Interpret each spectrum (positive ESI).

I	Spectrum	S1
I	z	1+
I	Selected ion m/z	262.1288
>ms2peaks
124.075 ... 92 [C7H10NO+]
138.055 ... 82 [C7H8NO2+]
140.071 ... 140 [C7H10NO2+]
152.071 ... 237 [C8H10NO2+]
168.066 ... 97 [C8H10NO3+ (C3H10O3 lost)]
170.081 ... 161 [C8H12NO3+ (C3H8O3 lost)]
180.065 ... 140 [C9H10NO3+ (C2H10O3 lost)]
182.082 ... 97 [C9H12NO3+ (C2H8O3 lost)]
188.091 ... 104
194.082 ... 94 [C10H12NO3+ (CH8O3 lost)]
216.088 ... 752 [C9H14NO5+ (C2H6O lost)]
216.124 ... 329 [C10H18NO4+ (CH2O2 lost)]
226.107 ... 96 [C11H16NO4+ (2 H2O lost)]
262.128 ... 1000 [C11H20NO6+ precursor]
Best structure, with high confidence: Mycosporine serinol, COC1C(=O)CC(O)(CO)CC1=NC(CO)CO (C11H19NO6, [M+H]+). Confidence 0.94. It comes off at 0.3 min.
Possible structures for C11H19NO6 [M+H]+ (probability): Mycosporine serinol, COC1C(=O)CC(O)(CO)CC1=NC(CO)CO 0.94; other 0.06

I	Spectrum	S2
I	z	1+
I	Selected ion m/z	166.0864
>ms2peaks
77.039 ... 40
79.054 ... 41 [C6H7+ (*c1ccccc1)]
91.055 ... 59 [C7H7+ benzyl/tropylium]
93.071 ... 37
95.050 ... 66 [C6H7O+ (C3H5NO lost)]
103.054 ... 769 [C8H7+ (CH5NO2 lost)]
104.057 ... 52
105.045 ... 103
107.049 ... 31
118.066 ... 22 [C8H8N+ (CH4O2 lost)]
120.081 ... 1000 [C8H10N+ phenylalanine immonium]
121.083 ... 58
Neutral formula C9H11NO2 ([M+H]+); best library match Phenylalanine, SMILES NC(Cc1ccccc1)C(=O)O. Isomers are not excluded. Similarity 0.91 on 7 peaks. It comes off at 0.5 min.

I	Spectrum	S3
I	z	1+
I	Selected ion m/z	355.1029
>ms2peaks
117.032 ... 43
135.044 ... 169 [C8H7O2+]
145.028 ... 132 [C9H5O2+]
163.039 ... 1000 [C9H7O3+]
164.042 ... 69
[M+H]+, C16H18O9, O=C(C=Cc1ccc(O)c(O)c1)OC1CC(O)(C(=O)O)CC(O)C1O, Chlorogenic Acid [level 2] The spectrum does not separate it from Cryptochlorogenic acid (O=C(C=Cc1ccc(O)c(O)c1)OC1C(O)CC(O)(C(=O)O)CC1O). It comes off at 1.0 min.

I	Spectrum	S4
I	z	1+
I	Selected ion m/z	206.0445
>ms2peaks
104.051 ... 49
132.044 ... 820 [C8H6NO+ (C2H2O3 lost)]
133.046 ... 41
160.041 ... 105
178.050 ... 1000 [C9H8NO3+ (CO lost)]
179.052 ... 83
206.047 ... 55
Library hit: xanthurenic acid; C10H7NO4; [M+H]+; O=C(O)c1cc(=O)c2cccc(O)c2[nH]1. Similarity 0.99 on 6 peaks. It comes off at 1.1 min.

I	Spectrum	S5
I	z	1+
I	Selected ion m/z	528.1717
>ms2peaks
118.065 ... 166 [C8H8N+]
130.064 ... 421
144.080 ... 315 [C10H10N+]
160.075 ... 99 [C10H10NO+]
172.076 ... 726 [C11H10NO+]
173.081 ... 155
190.086 ... 1000 [C11H12NO2+]
191.090 ... 207
242.080 ... 93
260.090 ... 213 [C11H16O7+•]
272.091 ... 152
320.113 ... 97 [C16H18NO6+]
330.095 ... 131 [C14H18O9+•]
348.106 ... 123 [C14H20O10+•]
C23H30NO13+; most likely C23H29NO13 as [M+H]+. No structure assigned. Confidence 0.92. It comes off at 1.9 min.

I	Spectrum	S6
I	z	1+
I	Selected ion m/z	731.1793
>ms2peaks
163.039 ... 152 [C9H7O3+]
215.053 ... 21
359.075 ... 21
374.076 ... 46
377.085 ... 1000 [C16H18NaO9+]
378.089 ... 191
379.090 ... 31
585.113 ... 29
Ion formula C32H36NaO18+; adduct and structure open. Class: Organooxygen compounds. Confidence 1.00. It comes off at 2.2 min.

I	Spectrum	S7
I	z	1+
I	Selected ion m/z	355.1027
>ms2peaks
117.033 ... 40 [C8H5O+]
135.044 ... 153 [C8H7O2+]
145.028 ... 123 [C9H5O2+]
163.039 ... 1000 [C9H7O3+]
164.042 ... 84
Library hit: Chlorogenic Acid; C16H18O9; [M+H]+; O=C(C=Cc1ccc(O)c(O)c1)OC1CC(O)(C(=O)O)CC(O)C1O. Could also be Cryptochlorogenic acid (O=C(C=Cc1ccc(O)c(O)c1)OC1C(O)CC(O)(C(=O)O)CC1O). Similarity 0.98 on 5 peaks. It comes off at 2.2 min.

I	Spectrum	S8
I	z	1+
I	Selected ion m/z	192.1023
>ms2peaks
106.065 ... 53 [C7H8N+ (C4H6O2 lost)]
107.051 ... 25
107.073 ... 80 [C7H9N+•]
108.080 ... 114 [C7H10N+ (C4H4O2 lost)]
132.079 ... 25
134.060 ... 268 [C8H8NO+ (C3H6O lost)]
135.041 ... 45
135.063 ... 24
149.084 ... 277 [C9H11NO+•]
150.092 ... 393 [C9H12NO+ (C2H2O lost)]
151.094 ... 53
174.091 ... 47 [C11H12NO+ (H2O lost)]
181.073 ... 45
192.102 ... 1000 [C11H14NO2+ precursor]
Ion formula C11H14NO2+; adduct and structure open. Class: Pyridines and derivatives. Confidence 1.00. It comes off at 2.7 min.

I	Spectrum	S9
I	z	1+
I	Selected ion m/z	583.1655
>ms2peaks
121.029 ... 1000 [C7H5O2+]
163.040 ... 420 [C9H7O3+]
231.028 ... 285 [C12H7O5+]
261.040 ... 449 [C13H9O6+]
291.050 ... 492 [C14H11O7+]
309.061 ... 386 [C14H13O8+]
315.048 ... 244
327.050 ... 306 [C17H11O7+]
333.065 ... 248 [C9H17O13+]
345.062 ... 327
363.070 ... 355 [C17H15O9+]
375.072 ... 445 [C18H15O9+]
393.081 ... 567 [C18H17O10+]
411.091 ... 390 [C18H19O11+]
C26H31O15+; most likely C26H30O15 as [M+H]+. No structure assigned. Confidence 0.97. It comes off at 3.2 min.
Possible structures for C26H30O15 [M+H]+ (probability): O=C(CC(=O)c1c(O)c(C2OCC(O)C(O)C2O)c(O)c(C2OC(CO)C(O)C(O)C2O)c1O)c1ccc(O)cc1 0.12; other 0.88

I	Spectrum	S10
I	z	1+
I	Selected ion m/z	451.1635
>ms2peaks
95.049 ... 189 [C6H7O+]
107.085 ... 256 [C8H11+]
109.101 ... 210 [C8H13+]
121.101 ... 307 [C9H13+]
123.080 ... 203 [C8H11O+]
127.039 ... 214 [C6H7O3+]
131.085 ... 225 [C10H11+]
133.101 ... 1000 [C10H13+]
135.080 ... 465 [C9H11O+]
149.133 ... 302 [C11H17+]
151.111 ... 498 [C10H15O+]
165.128 ... 369 [C11H17O+]
173.132 ... 600 [C13H17+]
191.144 ... 527 [C13H19O+]
Ion formula C19H31O10S+; adduct and structure open. Confidence 0.98. It comes off at 3.3 min.

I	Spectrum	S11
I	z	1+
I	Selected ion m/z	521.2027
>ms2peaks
103.053 ... 99 [C8H7+]
131.049 ... 1000 [C9H7O+]
132.053 ... 100
133.065 ... 63 [C9H9O+]
137.060 ... 23
161.060 ... 195 [C10H9O2+]
162.065 ... 22
163.076 ... 271 [C10H11O2+]
164.079 ... 26
Ion formula C26H33O11+; adduct and structure open. Confidence 1.00. It comes off at 3.3 min.

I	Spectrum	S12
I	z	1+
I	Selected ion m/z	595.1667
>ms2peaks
295.060 ... 264 [C17H11O5+]
307.061 ... 329 [C18H11O5+]
325.070 ... 984 [C18H13O6+]
337.071 ... 687 [C19H13O6+]
349.070 ... 321
355.082 ... 722 [C19H15O7+]
379.081 ... 1000
391.080 ... 470
403.081 ... 360
409.091 ... 598
421.090 ... 451
427.103 ... 389 [C22H19O9+]
439.102 ... 715
457.112 ... 748 [C23H21O10+]
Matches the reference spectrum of Vicenin 2. Formula C27H30O15, ion [M+H]+, structure Oc1c(C2OC(CO)C(O)C(O)C2O)c(O)c(C2OC(CO)C(O)C(O)C2O)c2oc(-c3ccc(O)cc3)cc(=O)c12. Alternative with the same formula: 5,7-dihydroxy-3-(4-hydroxyphenyl)-6,8-bis[3,4,5-trihydroxy-6-(hydroxymethyl)oxan-2-yl]chromen-4-one (O=c1c(-c2ccc(O)cc2)coc2c(C3OC(CO)C(O)C(O)C3O)c(O)c(C3OC(CO)C(O)C(O)C3O)c(O)c12). It comes off at 3.4 min.

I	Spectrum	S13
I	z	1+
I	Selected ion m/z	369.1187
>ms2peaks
117.033 ... 71 [C8H5O+]
145.028 ... 537 [C9H5O2+]
146.031 ... 61
149.059 ... 84 [C9H9O2+]
177.055 ... 1000 [C10H9O3+]
178.058 ... 108
205.084 ... 26
C17H20O9, seen as [M+H]+. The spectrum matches 4-Feruloylquinic acid, COc1cc(C=CC(=O)OC2C(O)CC(O)(C(=O)O)CC2O)ccc1O (MSI level 2). The spectrum does not separate it from 3-O-Feruloylquinic acid (COc1cc(C=CC(=O)OC2CC(O)(C(=O)O)CC(O)C2O)ccc1O). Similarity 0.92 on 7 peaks. It comes off at 3.4 min.

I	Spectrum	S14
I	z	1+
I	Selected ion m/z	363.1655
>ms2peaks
81.033 ... 28
95.086 ... 20
109.027 ... 42
109.101 ... 267 [C8H13+]
110.105 ... 32
125.059 ... 26
137.096 ... 1000 [C9H13O+]
138.099 ... 71
155.107 ... 106 [C9H15O2+]
165.091 ... 344 [C10H13O2+]
166.095 ... 30
183.102 ... 39
205.086 ... 23
327.146 ... 24
Ion formula C16H27O9+; adduct and structure open. Confidence 0.98. It comes off at 3.5 min.

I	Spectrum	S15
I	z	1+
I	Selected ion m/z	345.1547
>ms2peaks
81.034 ... 75 [C5H5O+]
105.033 ... 52 [C7H5O+]
109.100 ... 195
117.069 ... 45
135.081 ... 62 [C9H11O+]
137.062 ... 57
137.096 ... 1000 [C9H13O+]
138.100 ... 52
139.078 ... 115
155.106 ... 58 [C9H15O2+]
163.075 ... 83 [C10H11O2+]
165.093 ... 207
183.140 ... 45
265.109 ... 51
Ion formula C16H25O8+; adduct and structure open. This ion alone may not settle the call. Confidence 0.96. It comes off at 3.5 min.

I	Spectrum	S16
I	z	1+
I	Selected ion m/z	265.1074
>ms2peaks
121.028 ... 87 [C7H5O2+]
149.022 ... 351 [C8H5O3+]
163.039 ... 737 [C9H7O3+]
163.076 ... 88 [C10H11O2+]
164.042 ... 74
167.034 ... 443 [C8H7O4+ (C6H10O lost)]
191.034 ... 1000 [C10H7O4+ (C4H10O lost)]
192.038 ... 73
201.092 ... 174
205.086 ... 677 [C12H13O3+ (C2H4O2 lost)]
206.091 ... 71
229.087 ... 108
247.096 ... 456 [C14H15O4+ (H2O lost)]
248.098 ... 79
C14H17O5+; most likely C14H16O5 as [M+H]+. No structure assigned. Confidence 0.96. It comes off at 3.5 min.

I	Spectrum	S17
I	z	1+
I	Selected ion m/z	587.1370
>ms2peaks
379.078 ... 139 [C19H16NaO7+]
409.092 ... 139 [C22H17O8+]
429.053 ... 126
459.059 ... 179
467.098 ... 204 [C24H19O10+]
471.056 ... 140
479.093 ... 146
497.105 ... 233 [C23H22NaO11+ (C3H6O3 lost)]
527.114 ... 149 [C24H24NaO12+ (C2H4O2 lost)]
533.105 ... 132
551.113 ... 259
569.126 ... 735 [C26H26NaO13+ (H2O lost)]
570.129 ... 258
587.135 ... 1000 [C26H28NaO14+ precursor]
[M+Na]+ of C26H28O14: Isoschaftoside, O=c1cc(-c2ccc(O)cc2)oc2c(C3OC(CO)C(O)C(O)C3O)c(O)c(C3OCC(O)C(O)C3O)c(O)c12, or an isomer much like it. This ion alone may not settle the call. Confidence 0.90. It comes off at 3.5 min.

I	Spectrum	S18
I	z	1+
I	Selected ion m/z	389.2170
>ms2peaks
107.085 ... 217 [C8H11+]
121.102 ... 288 [C9H13+]
123.080 ... 433 [C8H11O+]
133.102 ... 196 [C10H13+]
135.081 ... 252 [C9H11O+]
137.096 ... 975 [C9H13O+]
147.116 ... 184 [C11H15+]
149.096 ... 1000 [C10H13O+]
151.111 ... 312
153.091 ... 260 [C9H13O2+]
163.147 ... 220 [C12H19+]
189.130 ... 215
191.143 ... 468 [C13H19O+]
209.153 ... 524 [C13H21O2+]
C19H33O8+; most likely C19H32O8 as [M+H]+. No structure assigned. Confidence 0.95. It comes off at 3.6 min.

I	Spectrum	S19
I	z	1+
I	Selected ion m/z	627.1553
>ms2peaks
145.046 ... 20
301.073 ... 121
302.073 ... 33
303.051 ... 1000 [C15H11O7+]
304.051 ... 120
305.053 ... 26
353.163 ... 21
560.021 ... 22
623.950 ... 21
624.034 ... 271
625.036 ... 54
Ion formula C27H31O17+; adduct and structure open. Confidence 0.99. It comes off at 3.6 min.
Possible structures (probability): Delphinidin 3,5-diglucoside, OCC1OC(Oc2cc3c(OC4OC(CO)C(O)C(O)C4O)cc(O)cc3[o+]c2-c2cc(O)c(O)c(O)c2)C(O)C(O)C1O as [M]+ 0.12; q-Gal-glu, O=c1c(OC2OC(CO)C(O)C(O)C2O)c(-c2ccc(O)c(O)c2)oc2cc(OC3OC(CO)C(O)C(O)C3O)cc(O)c12 as [M+H]+ 0.08; other 0.80

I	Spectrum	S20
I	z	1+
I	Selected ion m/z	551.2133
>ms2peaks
105.070 ... 61 [C8H9+]
131.048 ... 21
133.064 ... 207 [C9H9O+]
134.067 ... 22
137.059 ... 27 [C8H9O2+]
161.060 ... 1000 [C10H9O2+]
162.063 ... 97
163.075 ... 50 [C10H11O2+]
191.070 ... 387 [C11H11O3+]
192.076 ... 41
193.086 ... 285 [C11H13O3+]
194.089 ... 32
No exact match. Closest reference: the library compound, COc1ccc(C(OC2OC(CO)C(O)C(O)C2O)C(CO)Oc2ccc(C=CCO)cc2OC)cc1O ([M+H-H2O]+ 521.2017), shifted by +30.0106 (+CH2O). That gives C27H35O12+. It comes off at 3.6 min.

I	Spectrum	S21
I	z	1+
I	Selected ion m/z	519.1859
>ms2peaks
105.071 ... 94 [C8H9+]
131.048 ... 193 [C9H7O+]
133.065 ... 281 [C9H9O+]
137.061 ... 80
143.061 ... 66
151.040 ... 426 [C8H7O3+]
161.059 ... 1000 [C10H9O2+]
162.062 ... 77
165.054 ... 101 [C9H9O3+]
187.079 ... 117
230.172 ... 78
244.154 ... 66
297.080 ... 72
337.103 ... 61
Ion formula C26H31O11+; adduct and structure open. Confidence 0.98. It comes off at 3.7 min.

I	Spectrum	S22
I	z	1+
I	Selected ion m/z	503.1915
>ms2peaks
137.060 ... 1000 [C8H9O2+]
138.062 ... 105
161.060 ... 241 [C10H9O2+]
175.076 ... 345 [C11H11O2+]
187.075 ... 174 [C12H11O2+]
199.076 ... 115 [C13H11O2+]
251.107 ... 341 [C17H15O2+]
279.101 ... 344 [C18H15O3+]
291.101 ... 171 [C19H15O3+]
292.107 ... 102
311.127 ... 401 [C19H19O4+]
312.130 ... 96
323.128 ... 113 [C20H19O4+]
325.031 ... 171
[M+H-H2O]+, C26H32O11, COc1cc(C2Oc3c(OC)cc(C=CCO)cc3C2CO)ccc1OC1OC(CO)C(O)C(O)C1O, Dehydrodiconiferyl alcohol 4-O-beta-D-glucopyranoside [level 2] Isomers are not excluded. It comes off at 3.8 min.

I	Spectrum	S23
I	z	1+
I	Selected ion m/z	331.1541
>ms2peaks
137.059 ... 1000 [C8H9O2+]
151.076 ... 597 [C9H11O2+]
163.075 ... 245 [C10H11O2+]
189.090 ... 280
195.080 ... 374 [C14H11O+]
221.060 ... 255
221.096 ... 253 [C16H13O+]
225.090 ... 241 [C15H13O2+]
227.108 ... 415
253.086 ... 541 [C16H13O3+ (C3H10O2 lost)]
253.123 ... 400 [C17H17O2+ (C2H6O3 lost)]
255.101 ... 266 [C16H15O3+ (C3H8O2 lost)]
267.103 ... 310
285.110 ... 273
C19H23O5+; most likely C19H22O5 as [M+H]+. No structure assigned. Confidence 0.98. It comes off at 3.8 min.

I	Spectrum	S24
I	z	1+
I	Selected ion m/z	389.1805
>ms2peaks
93.071 ... 91 [C7H9+]
105.069 ... 160
107.084 ... 105
119.084 ... 148
121.065 ... 200 [C8H9O+]
121.102 ... 277 [C9H13+]
135.080 ... 201 [C9H11O+]
135.116 ... 148 [C10H15+]
145.102 ... 581 [C11H13+]
149.097 ... 171 [C10H13O+]
163.112 ... 1000 [C11H15O+]
164.114 ... 106
181.122 ... 121 [C11H17O2+]
191.107 ... 469 [C12H15O2+]
C18H29O9+; most likely C18H28O9 as [M+H]+. No structure assigned. Confidence 0.90. It comes off at 3.9 min.

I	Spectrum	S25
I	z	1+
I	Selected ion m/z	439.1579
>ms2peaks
151.113 ... 232
191.106 ... 277
203.053 ... 50 [C6H12NaO6+]
289.053 ... 200 [C9H14NaO9+]
353.157 ... 355 [C16H26NaO7+ (C3H2O3 lost)]
354.163 ... 92
395.168 ... 1000 [C18H28NaO8+ (CO2 lost)]
396.175 ... 208
397.192 ... 87
436.218 ... 86
439.158 ... 763 [C19H28NaO10+ precursor]
C19H28NaO10+; most likely C19H28O10 as [M+Na]+. No structure assigned. Confidence 0.95. It comes off at 4.0 min.

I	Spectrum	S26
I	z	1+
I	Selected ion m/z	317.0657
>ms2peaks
105.034 ... 53 [C7H5O+]
149.061 ... 79
153.019 ... 196 [C7H5O4+]
228.041 ... 47
229.049 ... 80 [C13H9O4+ (C3H4O3 lost)]
245.040 ... 40
246.053 ... 49
257.044 ... 71 [C14H9O5+ (C2H4O2 lost)]
273.036 ... 70
274.047 ... 175 [C14H10O6+•]
285.040 ... 140 [C15H9O6+ (CH4O lost)]
302.043 ... 506 [C15H10O7+•]
303.045 ... 108
317.065 ... 1000 [C16H13O7+ precursor]
Ion formula C16H13O7+; adduct and structure open. Class: Flavonoids. Confidence 1.00. It comes off at 4.1 min.

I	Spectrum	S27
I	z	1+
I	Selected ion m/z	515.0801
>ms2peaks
302.041 ... 69
317.065 ... 1000 [C16H13O7+]
318.069 ... 235
319.074 ... 41
338.041 ... 34
339.047 ... 361 [C16H12NaO7+]
340.050 ... 64
355.009 ... 33
373.023 ... 81
391.034 ... 323
392.038 ... 59
409.045 ... 467
410.049 ... 104
515.080 ... 56 [C22H20NaO13+ precursor]
C22H20NaO13+; most likely C22H20O13 as [M+Na]+. No structure assigned. Confidence 0.94. It comes off at 4.1 min.

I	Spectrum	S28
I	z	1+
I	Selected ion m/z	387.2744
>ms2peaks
137.060 ... 38
178.121 ... 242 [C9H17NNaO+]
205.131 ... 1000 [C10H18N2NaO+]
206.134 ... 149
223.145 ... 44
Ion formula C20H36N4NaO2+; adduct and structure open. Confidence 0.98. It comes off at 4.2 min.

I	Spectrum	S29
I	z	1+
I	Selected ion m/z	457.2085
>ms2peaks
107.085 ... 82 [C8H11+]
121.100 ... 77
127.039 ... 77 [C6H7O3+]
133.101 ... 895 [C10H13+]
134.104 ... 96
135.080 ... 237 [C9H11O+]
137.096 ... 1000 [C9H13O+]
138.099 ... 95
147.116 ... 122 [C11H15+]
149.131 ... 213
150.133 ... 77
173.134 ... 202
191.144 ... 587 [C13H19O+]
192.145 ... 112
C22H33O10+; most likely C22H32O10 as [M+H]+. No structure assigned. Class: Fatty Acyls. Confidence 0.95. It comes off at 4.3 min.
Possible structures for C22H32O10 [M+H]+ (probability): CC1=CC(=O)CC(C)(C)C1C=CC(C)OC1OC(COC(=O)CC(=O)O)C(O)C(O)C1O (in silico) 0.21; other 0.79

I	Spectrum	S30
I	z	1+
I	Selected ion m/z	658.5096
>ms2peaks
89.060 ... 210 [C4H9O2+]
133.086 ... 1000 [C6H13O3+]
177.112 ... 272 [C8H17O4+]
415.251 ... 165
459.282 ... 507
460.278 ... 95
519.399 ... 155
C33H72NO11+; most likely C33H68O11 as [M+NH4]+. No structure assigned. Class: Organooxygen compounds. Confidence 0.91. It comes off at 8.1 min.
Possible structures for C33H68O11 [M+NH4]+ (probability): CCCCCCCCCCCC(C)OCCOCCOCCOCCOCCOCCOCCOCCOCCOCCO 0.13; C13-Alcohol-10-ethoxylate, CCCCCCCCCCCCCOCCOCCOCCOCCOCCOCCOCCOCCOCCOCCO 0.11; other 0.76

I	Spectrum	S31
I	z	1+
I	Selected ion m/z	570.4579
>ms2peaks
89.060 ... 408 [C4H9O2+]
133.086 ... 1000 [C6H13O3+]
134.091 ... 115
177.111 ... 245 [C8H17O4+]
327.206 ... 142
371.228 ... 678 [C16H35O9+]
372.230 ... 143
C29H64NO9+; most likely C29H60O9 as [M+NH4]+. No structure assigned. Confidence 0.94. It comes off at 8.1 min.
Possible structures for C29H60O9 [M+NH4]+ (probability): CCCCCCCCCCCC(C)OCCOCCOCCOCCOCCOCCOCCOCCO 0.26; CCCCCCCCCCCCCOCCOCCOCCOCCOCCOCCOCCOCCO 0.14; CCCCCCCCCCC(CC)OCCOCCOCCOCCOCCOCCOCCOCCO (in silico) 0.04; CCCCCCC(CCCCCC)OCCOCCOCCOCCOCCOCCOCCOCCO (in silico) 0.03; other 0.53

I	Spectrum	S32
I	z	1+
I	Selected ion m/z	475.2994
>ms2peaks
91.053 ... 43
147.119 ... 39
251.046 ... 863 [C12H12O4P+]
252.049 ... 122
269.058 ... 52
303.053 ... 34
307.109 ... 892 [C16H20O4P+]
308.113 ... 219
363.172 ... 1000 [C20H28O4P+]
364.174 ... 199
419.227 ... 65
C28H44O4P+; most likely C28H43O4P as [M+H]+. No structure assigned. Class: Organic phosphoric acids and derivatives. Confidence 0.90. It comes off at 8.4 min.
Possible structures for C28H43O4P [M+H]+ (probability): bis(2,4-ditert-butylphenyl) hydrogen phosphate, CC(C)(C)c1ccc(OP(=O)(O)Oc2ccc(C(C)(C)C)cc2C(C)(C)C)c(C(C)(C)C)c1 0.30; bis(2,6-ditert-butylphenyl) hydrogen phosphate, CC(C)(C)c1cccc(C(C)(C)C)c1OP(=O)(O)Oc1c(C(C)(C)C)cccc1C(C)(C)C 0.07; CC(C)(C)CC(C)(C)c1ccc(OP(=O)(O)Oc2ccc(C(C)(C)CC(C)(C)C)cc2)cc1 0.04; bis(3,5-ditert-butylphenyl) hydrogen phosphate, CC(C)(C)c1cc(OP(=O)(O)Oc2cc(C(C)(C)C)cc(C(C)(C)C)c2)cc(C(C)(C)C)c1 0.03; other 0.56

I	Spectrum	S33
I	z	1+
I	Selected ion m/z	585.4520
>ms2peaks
119.086 ... 106 [C9H11+]
121.101 ... 142 [C9H13+]
123.116 ... 126
135.117 ... 119 [C10H15+]
147.116 ... 152 [C11H15+]
159.118 ... 110
173.133 ... 117 [C13H17+]
215.181 ... 105
233.192 ... 106
307.226 ... 211 [C19H31O3+]
335.258 ... 240 [C21H35O3+]
493.406 ... 116 [C34H53O2+ (C3H8O3 lost)]
567.444 ... 171
585.451 ... 1000 [C37H61O5+ precursor]
Best ion formula, uncertain: C37H61O5+. It comes off at 9.2 min.

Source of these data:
Source given for the study: food metagenome
MS platform: maXis
Study design: Untargeted metabolomics survey of many fruits, vegetables and herbs as part of the Global FoodOmics project. Each food item is extracted with ethanol and profiled by LC-MS/MS, with solvent blanks between samples.
Preparation in this study: Standard ethanol extraction; C18 reversed-phase UHPLC; Bruker maXis Impact Q-TOF, positive polarity LC-MS/MS.
Material: dill leaves
Extract: ethanol
Method: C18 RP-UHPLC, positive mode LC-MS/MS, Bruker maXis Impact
Title: GFOP - Food - Plate2 fruit vegetable
Tags: Global FoodOmics, GFOP, Food, fruit, vegetable, microbiome
Accession: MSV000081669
